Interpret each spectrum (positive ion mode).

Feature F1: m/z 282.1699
265.1436:10000 [C15H21O4+ (NH3 lost)]
264.1957:3110
247.1337:2749 [C15H19O3+ (H2O + NH3 lost)]
203.1435:2220 [C14H19O+ (CH5NO3 lost)]
219.1383:2045 [C14H19O2+ (CH5NO2 lost)]
229.1229:1667 [C15H17O2+ (2 H2O + NH3 lost)]
282.1736:1240
201.1273:1222 [C14H17O+ (CH7NO3 lost)]
119.0858:1100 [C9H11+ (C6H13NO4 lost)]
159.1177:949 [C12H15+ (C3H9NO4 lost)]
83.0858:833 [C6H11+ (C9H13NO4 lost)]
173.1325:825 [C13H17+ (C2H7NO4 lost)]
95.0856:812 [C7H11+ (C8H13NO4 lost)]
165.0906:795 [C10H13O2+ (C5H11NO2 lost)]
121.1014:787 [C9H13+ (C6H11NO4 lost)]
163.0753:763 [C10H11O2+ (C5H13NO2 lost)]
100.1120:761
182.1183:759 [C10H16NO2+ (C5H8O2 lost)]
-> Ion C15H24NO4+, likely [M+NH4]+ of C15H20O4; structure open. (p = 0.97). Retention 467 s.

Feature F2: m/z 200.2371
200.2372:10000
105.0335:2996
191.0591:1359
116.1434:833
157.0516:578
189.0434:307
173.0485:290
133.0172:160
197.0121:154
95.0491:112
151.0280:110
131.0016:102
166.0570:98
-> Unknown. Retention 451 s.

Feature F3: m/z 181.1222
181.1223:10000 [C11H17O2+ precursor]
135.1168:2268 [C10H15+ (CH2O2 lost)]
163.1118:1729 [C11H15O+ (H2O lost)]
107.0855:1077 [C8H11+ (C3H6O2 lost)]
121.1012:798 [C9H13+ (C2H4O2 lost)]
95.0855:579 [C7H11+ (C4H6O2 lost)]
145.1013:533 [C11H13+ (2 H2O lost)]
139.0755:429 [C8H11O2+ (C3H6 lost)]
93.0699:414 [C7H9+ (C4H8O2 lost)]
123.0803:281 [C8H11O+ (C3H6O lost)]
81.0701:256 [C6H9+ (C5H8O2 lost)]
79.0544:181 [C6H7+ (C5H10O2 lost)]
105.0334:168
119.0855:159 [C9H11+ (C2H6O2 lost)]
125.0594:156 [C7H9O2+ (C4H8 lost)]
116.0019:137
153.1275:133 [C10H17O+ (CO lost)]
140.0681:131
-> Neutral formula C11H16O2 ([M+H]+); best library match Dihydroactinidiolide, SMILES CC1(C)CCCC2(C)OC(=O)C=C12. A positional isomer or stereoisomer could give the same spectrum. Compound class: Organoheterocyclic compounds > Benzofurans. Retention 471 s.

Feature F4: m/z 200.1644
81.0700:10000 [C6H9+ (C5H13NO2 lost)]
95.0855:9980 [C7H11+ (C4H11NO2 lost)]
147.1169:5596 [C11H15+ (2 H2O + NH3 lost)]
85.0649:5254 [C5H9O+ (C6H13NO lost)]
165.1275:4006 [C11H17O+ (H2O + NH3 lost)]
183.1380:1975 [C11H19O2+ (NH3 lost)]
123.1168:1644 [C9H15+ (C2H7NO2 lost)]
119.0855:1586 [C9H11+ (C2H11NO2 lost)]
105.0699:1550 [C8H9+ (C3H13NO2 lost)]
121.1012:1272 [C9H13+ (C2H9NO2 lost)]
91.0543:1002 [C7H7+ (C4H15NO2 lost)]
137.1325:928 [C10H17+ (CH5NO2 lost)]
99.0805:900 [C6H11O+ (C5H11NO lost)]
200.1646:887 [C11H22NO2+ precursor]
97.0648:843 [C6H9O+ (C5H13NO lost)]
79.0544:668 [C6H7+ (C5H15NO2 lost)]
105.0336:646
107.0856:595 [C8H11+ (C3H11NO2 lost)]
-> The ion is C11H22NO2+. (p = 0.96). Retention 462 s.

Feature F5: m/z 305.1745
305.1737:10000 [C18H25O4+ precursor]
173.0963:4780 [C12H13O+ (C6H12O3 lost)]
287.1643:2983 [C18H23O3+ (H2O lost)]
245.1539:2715 [C16H21O2+ (C2H4O2 lost)]
259.1689:2449 [C17H23O2+ (CH2O2 lost)]
241.1585:1780 [C17H21O+ (CH2O2 + H2O lost)]
157.1014:1588 [C12H13+ (C6H12O4 lost)]
227.1442:1377
159.1169:1366 [C12H15+ (C6H10O4 lost)]
185.1325:1333 [C14H17+ (C4H8O4 lost)]
269.1542:1306 [C18H21O2+ (2 H2O lost)]
199.1488:1157 [C15H19+ (C3H6O4 lost)]
236.9276:1154
171.1173:1148 [C13H15+ (C5H10O4 lost)]
201.1271:1136 [C14H17O+ (C4H8O3 lost)]
173.1324:1077 [C13H17+ (C5H8O4 lost)]
107.0856:1066 [C8H11+ (C10H14O4 lost)]
203.1068:1066 [C13H15O2+ (C5H10O2 lost)]
-> The ion is C18H25O4+. (p = 1.00). Retention 449 s.

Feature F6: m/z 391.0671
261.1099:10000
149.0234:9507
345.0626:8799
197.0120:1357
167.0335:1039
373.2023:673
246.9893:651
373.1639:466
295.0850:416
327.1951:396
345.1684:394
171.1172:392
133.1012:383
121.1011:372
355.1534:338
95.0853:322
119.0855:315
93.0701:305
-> Unknown. Retention 454 s.

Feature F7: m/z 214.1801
214.1802:10000 [C12H24NO2+ precursor]
81.0701:3931 [C6H9+ (C6H15NO2 lost)]
147.1169:2971 [C11H15+ (CH9NO2 lost)]
182.1540:2417 [C11H20NO+ (CH4O lost)]
95.0856:1921 [C7H11+ (C5H13NO2 lost)]
119.0856:1670 [C9H11+ (C3H13NO2 lost)]
105.0699:1583 [C8H9+ (C4H15NO2 lost)]
197.1535:1476 [C12H21O2+ (NH3 lost)]
165.1276:1399 [C11H17O+ (CH7NO lost)]
91.0542:1320 [C7H7+ (C5H17NO2 lost)]
121.1012:1199 [C9H13+ (C3H11NO2 lost)]
123.1169:966 [C9H15+ (C3H9NO2 lost)]
164.1434:721 [C11H18N+ (CH6O2 lost)]
93.0698:710 [C7H9+ (C5H15NO2 lost)]
79.0544:637 [C6H7+ (C6H17NO2 lost)]
107.0856:589 [C8H11+ (C4H13NO2 lost)]
97.0647:450 [C6H9O+ (C6H15NO lost)]
135.1169:447 [C10H15+ (C2H9NO2 lost)]
-> The ion is C12H24NO2+. (p = 1.00). Retention 462 s.

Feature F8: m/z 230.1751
198.1490:10000 [C11H20NO2+ (CH4O lost)]
135.1169:3047 [C10H15+ (C2H9NO3 lost)]
153.1276:1987 [C10H17O+ (C2H7NO2 lost)]
152.1435:1815 [C10H18N+ (C2H6O3 lost)]
195.1382:1035 [C12H19O2+ (H2O + NH3 lost)]
107.0856:770 [C8H11+ (C4H13NO3 lost)]
97.0649:714 [C6H9O+ (C6H15NO2 lost)]
163.1119:630 [C11H15O+ (CH9NO2 lost)]
170.1542:586 [C10H20NO+ (C2H4O2 lost)]
93.0701:535 [C7H9+ (C5H15NO3 lost)]
95.0858:473 [C7H11+ (C5H13NO3 lost)]
180.1384:457 [C11H18NO+ (CH6O2 lost)]
81.0701:444 [C6H9+ (C6H15NO3 lost)]
177.1276:426 [C12H17O+ (2 H2O + NH3 lost)]
213.1487:425 [C12H21O3+ (NH3 lost)]
121.1012:390
145.1019:321
79.0544:313
-> The ion is C12H24NO3+. Likely class: Fatty Acyls. (p = 1.00). Retention 448 s.

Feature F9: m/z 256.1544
163.0754:10000 [C10H11O2+ (C3H11NO2 lost)]
105.0335:5034 [C7H5O+ (C6H17NO3 lost)]
238.1804:1923
156.1019:1276 [C8H14NO2+ (C5H8O2 lost)]
140.1069:1119
238.2164:1088
100.1121:1008
117.0909:759 [C6H13O2+ (C7H9NO2 lost)]
112.1120:752
221.1539:571
128.1070:505
239.1272:440 [C13H19O4+ (NH3 lost)]
83.0856:423 [C6H11+ (C7H11NO4 lost)]
81.0702:331
-> Ion C13H22NO4+, likely [M+NH4]+ of C13H18O4; structure open. Likely class: Benzene and substituted derivatives. (p = 0.96). Retention 461 s.

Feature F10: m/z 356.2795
356.2805:10000 [C20H38NO4+ precursor]
123.1168:1968 [C9H15+]
140.1432:1247 [C9H18N+]
321.1700:1102
81.0699:905 [C6H9+]
315.1576:761
339.1829:722
275.1645:544
293.1751:432
93.0701:414 [C7H9+]
84.0809:397 [C5H10N+]
303.1599:326
217.1427:323 [C11H21O4+ (C9H17N lost)]
121.1010:296 [C9H13+]
285.1508:296
315.1231:294
307.1537:289
133.1012:287 [C10H13+]
-> Ion C20H38NO4+, likely [M+H]+ of C20H37NO4; structure open. Likely class: Fatty Acyls. (p = 0.94). Retention 464 s.

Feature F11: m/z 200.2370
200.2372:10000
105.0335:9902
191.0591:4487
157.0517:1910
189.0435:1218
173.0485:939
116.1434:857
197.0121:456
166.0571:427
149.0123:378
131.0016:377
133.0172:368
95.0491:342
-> Unknown. Retention 457 s.

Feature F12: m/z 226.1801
226.1802:10000 [C13H24NO2+ precursor]
127.0753:9233 [C7H11O2+ (C6H13N lost)]
144.1019:6177 [C7H14NO2+ (C6H10 lost)]
83.0856:2761 [C6H11+ (C7H13NO2 lost)]
101.0961:2081 [C6H13O+ (C7H11NO lost)]
100.1121:1510 [C6H14N+ (C7H10O2 lost)]
126.0913:1296 [C7H12NO+ (C6H12O lost)]
208.1696:552 [C13H22NO+ (H2O lost)]
162.0074:507
84.9598:388
-> Ion C13H24NO2+, likely [M+H]+ of C13H23NO2; structure open. (p = 0.98). Retention 467 s.

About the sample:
Source given for the study: environmental samples
Acquired on: Q Exactive
Study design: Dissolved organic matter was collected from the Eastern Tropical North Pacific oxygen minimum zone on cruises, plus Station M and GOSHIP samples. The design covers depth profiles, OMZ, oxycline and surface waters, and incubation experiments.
Extract: solid phase extraction (PPL), methanol
Material: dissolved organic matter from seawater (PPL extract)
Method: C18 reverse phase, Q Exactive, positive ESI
Title: Lab ETNP 2017 and 2018
Keywords: DOM, marine metabolomes
MassIVE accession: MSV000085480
